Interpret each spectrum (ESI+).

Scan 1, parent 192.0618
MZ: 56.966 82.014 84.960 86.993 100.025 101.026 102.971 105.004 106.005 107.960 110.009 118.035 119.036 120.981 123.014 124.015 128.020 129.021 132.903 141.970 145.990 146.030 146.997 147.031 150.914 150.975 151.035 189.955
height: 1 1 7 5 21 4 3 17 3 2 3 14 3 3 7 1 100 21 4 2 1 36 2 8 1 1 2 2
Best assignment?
No annotation. RT 35 s.

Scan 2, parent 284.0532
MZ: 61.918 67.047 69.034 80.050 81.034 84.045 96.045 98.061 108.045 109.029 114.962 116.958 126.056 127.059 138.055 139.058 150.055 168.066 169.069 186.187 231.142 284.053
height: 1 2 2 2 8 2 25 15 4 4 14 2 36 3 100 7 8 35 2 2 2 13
assignment: - - - - [C5H5O+] - [C5H6NO+] [C5H8NO+] - - - - [C6H8NO2+] - [C7H8NO2+] - [C8H8NO2+] - - - - [C8H15NO8P+ precursor]
Identity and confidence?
Ion formula C8H15NO8P+; adduct and structure open. Likely class: Organooxygen compounds. RT 27 s.

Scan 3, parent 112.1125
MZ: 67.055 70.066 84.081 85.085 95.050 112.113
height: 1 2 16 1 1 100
assignment: [C5H7+] [C4H8N+] [C5H10N+] - - [C7H14N+ precursor]
What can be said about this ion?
Ion formula C7H14N+; adduct and structure open. May be an in-source fragment. RT 32 s.

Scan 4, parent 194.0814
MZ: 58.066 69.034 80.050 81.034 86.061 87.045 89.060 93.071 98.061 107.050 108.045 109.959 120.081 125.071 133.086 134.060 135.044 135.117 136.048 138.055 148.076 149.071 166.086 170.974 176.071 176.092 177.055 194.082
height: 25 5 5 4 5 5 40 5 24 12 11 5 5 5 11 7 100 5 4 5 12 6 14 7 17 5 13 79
assignment: [C3H8N+] [C4H5O+] [C5H6N+] [C5H5O+] [C4H8NO+] [C4H7O2+] [C4H9O2+] [C7H9+] [C5H8NO+] [C7H7O+] [C6H6NO+] - [C8H10N+] - - [C8H8NO+] [C8H7O2+] - - [C7H8NO2+] [C9H10NO+] - [C9H12NO2+] - [C10H10NO2+] - [C10H9O3+] [C10H12NO3+ precursor]
Identity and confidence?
Ion formula C10H12NO3+; adduct and structure open. RT 24 s.

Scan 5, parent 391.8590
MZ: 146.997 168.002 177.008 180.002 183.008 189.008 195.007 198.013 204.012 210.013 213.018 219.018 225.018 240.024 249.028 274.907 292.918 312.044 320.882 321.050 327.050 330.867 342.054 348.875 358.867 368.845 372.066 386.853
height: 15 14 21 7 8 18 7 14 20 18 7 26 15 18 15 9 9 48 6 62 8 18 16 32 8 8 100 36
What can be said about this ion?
Unassigned. RT 37 s.

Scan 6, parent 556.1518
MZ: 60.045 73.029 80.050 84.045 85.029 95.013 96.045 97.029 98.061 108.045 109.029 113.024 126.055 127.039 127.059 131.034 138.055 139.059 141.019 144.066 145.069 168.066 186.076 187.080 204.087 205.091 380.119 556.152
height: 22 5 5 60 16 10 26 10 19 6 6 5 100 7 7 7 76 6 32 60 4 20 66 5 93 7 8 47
assignment: [C2H6NO+] [C3H5O2+] [C5H6N+] [C4H6NO+] [C4H5O2+] [C5H3O2+] [C5H6NO+] [C5H5O2+] [C5H8NO+] [C6H6NO+] [C6H5O2+] [C5H5O3+] [C6H8NO2+] [C6H7O3+] - [C5H7O4+] [C7H8NO2+] - [C6H5O4+] [C6H10NO3+] - [C8H10NO3+] [C8H12NO4+] - [C8H14NO5+] - - [C20H30NO17+ precursor]
Identity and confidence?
Ion formula C20H30NO17+; adduct and structure open. RT 25 s.

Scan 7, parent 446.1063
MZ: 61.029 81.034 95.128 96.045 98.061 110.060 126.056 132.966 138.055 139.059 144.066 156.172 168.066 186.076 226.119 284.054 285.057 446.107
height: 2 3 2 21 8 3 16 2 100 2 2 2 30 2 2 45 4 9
assignment: - - - [C5H6NO+] [C5H8NO+] - [C6H8NO2+] - [C7H8NO2+] - - - [C8H10NO3+] - - [C8H15NO8P+] - [C14H25NO13P+ precursor]
Which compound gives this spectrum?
Ion formula C14H25NO13P+; adduct and structure open. Likely class: Organooxygen compounds. RT 28 s.
Candidates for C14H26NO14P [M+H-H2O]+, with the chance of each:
8% beta-Galp-(1->4)-GlcpNAc6P, CC(=O)NC1C(O)OC(COP(=O)(O)O)C(OC2OC(CO)C(O)C(O)C2O)C1O
6% beta-ManpNAc4P-(1->4)-Glcp, CC(=O)NC1C(OC2C(CO)OC(O)C(O)C2O)OC(CO)C(OP(=O)(O)O)C1O
86% not listed

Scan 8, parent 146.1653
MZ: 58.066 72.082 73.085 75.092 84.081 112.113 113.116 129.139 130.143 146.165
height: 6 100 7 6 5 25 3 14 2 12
assignment: [C3H8N+] [C4H10N+ from *CCCCN] - [C3H11N2+] - - - [C7H17N2+] - [C7H20N3+ precursor]
Annotation?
C7H19N3, seen as [M+H]+. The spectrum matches spermidine, NCCCCNCCCN (MSI level 2). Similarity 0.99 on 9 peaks. RT 31 s.

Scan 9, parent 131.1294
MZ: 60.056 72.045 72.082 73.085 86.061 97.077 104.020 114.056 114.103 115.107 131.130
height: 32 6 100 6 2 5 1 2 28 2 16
assignment: - - [C4H10N+ from *CCCCN] - - - - - [C5H12N3+] - [C5H15N4+ precursor]
What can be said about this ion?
C5H14N4, seen as [M+H]+. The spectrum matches Agmatine, N=C(N)NCCCCN (MSI level 2). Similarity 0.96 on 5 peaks. RT 39 s.

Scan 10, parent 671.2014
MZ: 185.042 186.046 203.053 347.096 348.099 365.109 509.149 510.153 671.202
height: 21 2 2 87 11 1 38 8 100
assignment: [C6H10NaO5+] - - [C12H20NaO10+] - - [C18H30NaO15+] - [C24H40NaO20+ precursor]
What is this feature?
Ion formula C24H40NaO20+; adduct and structure open. RT 23 s.

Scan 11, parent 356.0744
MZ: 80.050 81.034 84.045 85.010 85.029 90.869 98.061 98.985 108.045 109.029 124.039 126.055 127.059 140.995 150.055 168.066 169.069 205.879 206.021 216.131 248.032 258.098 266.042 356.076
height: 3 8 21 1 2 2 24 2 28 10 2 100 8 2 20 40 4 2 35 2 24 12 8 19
assignment: - [C5H5O+] [C4H6NO+] - - - [C5H8NO+] - [C6H6NO+] [C6H5O2+] - [C6H8NO2+] - - [C8H8NO2+] [C8H10NO3+] - - [C6H9NO5P+] - [C8H11NO6P+] [C11H16NO6+] - [C11H19NO10P+ precursor]
What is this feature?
Ion formula C11H19NO10P+; adduct and structure open. Likely class: Organooxygen compounds. RT 27 s.

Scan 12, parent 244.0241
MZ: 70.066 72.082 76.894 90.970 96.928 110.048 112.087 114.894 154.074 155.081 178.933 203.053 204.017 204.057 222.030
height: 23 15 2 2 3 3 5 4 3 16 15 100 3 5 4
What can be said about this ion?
Unknown. RT 38 s.

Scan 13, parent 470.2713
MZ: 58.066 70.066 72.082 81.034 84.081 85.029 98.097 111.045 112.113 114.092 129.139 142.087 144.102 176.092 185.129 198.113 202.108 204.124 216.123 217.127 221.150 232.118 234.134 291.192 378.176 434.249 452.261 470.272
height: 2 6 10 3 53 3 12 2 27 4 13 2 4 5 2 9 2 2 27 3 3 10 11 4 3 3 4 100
assignment: [C3H8N+] [C4H8N+] [C4H10N+] [C5H5O+] [C5H10N+] [C4H5O2+] [C6H12N+] [C6H7O2+] [C7H14N+] [C6H12NO+] [C7H17N2+] - [C7H14NO2+] [C7H14NO4+] - [C10H16NO3+] [C9H16NO4+] - [C10H18NO4+] - [C9H21N2O4+] [C10H18NO5+] [C10H20NO5+] [C13H27N2O5+] - - [C19H38N3O9+] [C19H40N3O10+ precursor]
Best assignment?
C19H40N3O10+; most likely C19H39N3O10 as [M+H]+. No structure assigned. Likely class: Organooxygen compounds. RT 31 s.
Candidates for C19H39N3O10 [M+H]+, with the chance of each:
11% O=C(CNCCCCNCCCNCC(=O)C(O)C(O)C(O)CO)C(O)C(O)C(O)CO
3% NCCCNCCCCNCC(=O)C(O)C(OC1OC(CO)C(O)C(O)C1O)C(O)CO (in silico)
86% not listed

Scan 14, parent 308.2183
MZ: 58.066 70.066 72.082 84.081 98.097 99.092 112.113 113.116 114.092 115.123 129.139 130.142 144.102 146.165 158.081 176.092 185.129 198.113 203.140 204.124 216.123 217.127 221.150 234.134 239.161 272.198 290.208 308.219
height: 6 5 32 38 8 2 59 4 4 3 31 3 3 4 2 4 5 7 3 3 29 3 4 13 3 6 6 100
assignment: [C3H8N+] [C4H8N+] [C4H10N+] [C5H10N+] [C6H12N+] - [C7H14N+] - [C6H12NO+] [C6H15N2+] [C7H17N2+] - [C7H14NO2+] [C7H20N3+] - [C7H14NO4+] - [C10H16NO3+] [C9H19N2O3+] [C9H18NO4+] [C10H18NO4+] - [C9H21N2O4+] [C10H20NO5+] [C9H23N2O5+] [C13H26N3O3+] - [C13H30N3O5+ precursor]
Best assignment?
C13H30N3O5+; most likely C13H29N3O5 as [M+H]+. No structure assigned. RT 30 s.

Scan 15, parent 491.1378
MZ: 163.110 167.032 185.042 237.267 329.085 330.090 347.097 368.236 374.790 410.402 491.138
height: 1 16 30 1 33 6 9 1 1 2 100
assignment: [C9H16NaO+] [C6H8NaO4+] [C6H10NaO5+] - [C12H18NaO9+] - [C12H20NaO10+] - - - [C18H28NaO14+ precursor]
What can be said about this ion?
C18H28NaO14+; most likely C18H28O14 as [M+Na]+. No structure assigned. RT 25 s.

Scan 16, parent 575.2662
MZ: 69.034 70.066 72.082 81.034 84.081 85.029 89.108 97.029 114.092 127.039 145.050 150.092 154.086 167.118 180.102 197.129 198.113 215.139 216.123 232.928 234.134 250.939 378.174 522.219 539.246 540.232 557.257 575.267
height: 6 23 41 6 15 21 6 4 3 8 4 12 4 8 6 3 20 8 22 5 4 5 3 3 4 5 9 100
assignment: [C4H5O+] [C4H8N+] [C4H10N+] [C5H5O+] [C5H10N+] [C4H5O2+] [C4H13N2+] [C5H5O2+] [C6H12NO+] [C6H7O3+] [C6H9O4+] [C9H12NO+] [C8H12NO2+] [C9H15N2O+] [C10H14NO2+] [C10H17N2O2+] [C10H16NO3+] [C10H19N2O3+] [C10H18NO4+] - [C10H20NO5+] - - [C22H36NO13+] [C22H39N2O13+] [C22H38NO14+] [C22H41N2O14+] [C22H43N2O15+ precursor]
Annotation?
C22H43N2O15+; most likely C22H42N2O15 as [M+H]+. No structure assigned. RT 34 s.

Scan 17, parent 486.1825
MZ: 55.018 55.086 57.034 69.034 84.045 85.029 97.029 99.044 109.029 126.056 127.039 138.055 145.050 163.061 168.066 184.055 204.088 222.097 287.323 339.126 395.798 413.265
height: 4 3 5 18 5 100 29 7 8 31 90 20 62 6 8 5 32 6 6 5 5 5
assignment: [C3H3O+] - [C3H5O+] [C4H5O+] - [C4H5O2+] [C5H5O2+] [C5H7O2+] [C6H5O2+] - [C6H7O3+] - [C6H9O4+] [C6H11O5+] [C8H10NO3+] - [C8H14NO5+] [C8H16NO6+] - - - -
What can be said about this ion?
Ion formula C18H32NO14+; adduct and structure open. RT 26 s.

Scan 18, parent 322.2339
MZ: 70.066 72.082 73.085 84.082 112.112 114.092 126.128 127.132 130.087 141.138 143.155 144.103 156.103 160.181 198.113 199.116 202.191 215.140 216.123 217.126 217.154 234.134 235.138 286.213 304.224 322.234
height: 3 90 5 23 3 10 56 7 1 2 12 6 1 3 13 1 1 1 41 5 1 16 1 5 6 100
assignment: - [C4H10N+] - [C5H10N+] - [C6H12NO+] [C8H16N+] - - - [C8H19N2+] [C7H14NO2+] - - - - - - - - - [C10H20NO5+] - [C14H28N3O3+] [C14H30N3O4+] [C14H32N3O5+ precursor]
What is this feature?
C14H32N3O5+; most likely C14H31N3O5 as [M+H]+. No structure assigned. Likely class: Organooxygen compounds. RT 32 s.
Candidates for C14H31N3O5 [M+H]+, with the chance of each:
8% NCCCCNCCCCNCC(=O)C(O)C(O)C(O)CO (in silico)
3% NCCCCNCCCCNCC1(O)OCC(O)C(O)C1O (in silico)
89% not listed

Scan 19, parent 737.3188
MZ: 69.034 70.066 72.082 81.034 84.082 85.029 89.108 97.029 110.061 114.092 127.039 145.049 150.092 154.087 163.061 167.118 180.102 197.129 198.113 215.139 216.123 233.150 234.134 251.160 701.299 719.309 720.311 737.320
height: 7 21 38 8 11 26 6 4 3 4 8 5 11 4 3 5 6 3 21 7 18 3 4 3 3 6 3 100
assignment: [C4H5O+] [C4H8N+] [C4H10N+] [C5H5O+] [C5H10N+] [C4H5O2+] [C4H13N2+] [C5H5O2+] [C6H8NO+] [C6H12NO+] [C6H7O3+] [C6H9O4+] [C9H12NO+] [C8H12NO2+] [C6H11O5+] [C9H15N2O+] [C10H14NO2+] [C10H17N2O2+] [C10H16NO3+] [C10H19N2O3+] [C10H18NO4+] [C10H21N2O4+] [C10H20NO5+] [C10H23N2O5+] [C28H49N2O18+] - - [C28H53N2O20+ precursor]
Best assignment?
C28H53N2O20+; most likely C28H52N2O20 as [M+H]+. No structure assigned. Likely class: Organooxygen compounds. RT 33 s.

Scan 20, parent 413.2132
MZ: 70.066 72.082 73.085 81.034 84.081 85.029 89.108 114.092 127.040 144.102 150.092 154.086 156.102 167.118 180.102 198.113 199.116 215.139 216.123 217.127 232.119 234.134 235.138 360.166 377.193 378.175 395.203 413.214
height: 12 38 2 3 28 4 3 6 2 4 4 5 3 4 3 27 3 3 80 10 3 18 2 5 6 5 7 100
assignment: [C4H8N+] [C4H10N+] - - [C5H10N+] [C4H5O2+] - [C6H12NO+] - [C7H14NO2+] [C9H12NO+] [C8H12NO2+] - [C9H15N2O+] - [C10H16NO3+] - - [C10H18NO4+] - - [C10H20NO5+] - - [C16H29N2O8+] - [C16H31N2O9+] [C16H33N2O10+ precursor]
Which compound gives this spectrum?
C16H33N2O10+; most likely C16H32N2O10 as [M+H]+. No structure assigned. RT 33 s.

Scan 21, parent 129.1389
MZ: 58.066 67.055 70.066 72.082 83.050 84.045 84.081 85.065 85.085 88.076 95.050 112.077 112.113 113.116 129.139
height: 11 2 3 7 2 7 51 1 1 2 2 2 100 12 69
assignment: [C3H8N+] - - [C4H10N+] - - [C5H10N+] - - - - - [C7H14N+] - [C7H17N2+ precursor]
Best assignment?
Ion formula C7H17N2+; adduct and structure open. Likely class: Organonitrogen compounds. RT 31 s.
Candidates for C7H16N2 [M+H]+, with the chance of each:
38% 3-pyrrolidin-1-ylpropan-1-amine, NCCCN1CCCC1
62% not listed

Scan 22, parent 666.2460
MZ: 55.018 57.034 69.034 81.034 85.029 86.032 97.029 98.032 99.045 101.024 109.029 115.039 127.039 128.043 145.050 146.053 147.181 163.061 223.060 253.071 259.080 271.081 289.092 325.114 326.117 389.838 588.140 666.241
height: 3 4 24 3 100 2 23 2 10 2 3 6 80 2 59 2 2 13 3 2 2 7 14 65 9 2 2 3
assignment: - - [C4H5O+] - [C4H5O2+] - [C5H5O2+] - [C5H7O2+] - - [C5H7O3+] [C6H7O3+] - [C6H9O4+] - - [C6H11O5+] - - - - [C12H17O8+] [C12H21O10+] - - - [C24H44NO20+ precursor]
Annotation?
Ion formula C24H44NO20+; adduct and structure open. Likely class: Organooxygen compounds. RT 25 s.

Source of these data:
Species: Cyrtopodium glutiniferum
Mass spectrometer: Q Exactive Plus
Preparation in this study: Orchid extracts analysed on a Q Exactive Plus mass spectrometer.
Title: Cyrtopodium glutiniferum Atlantic Forest
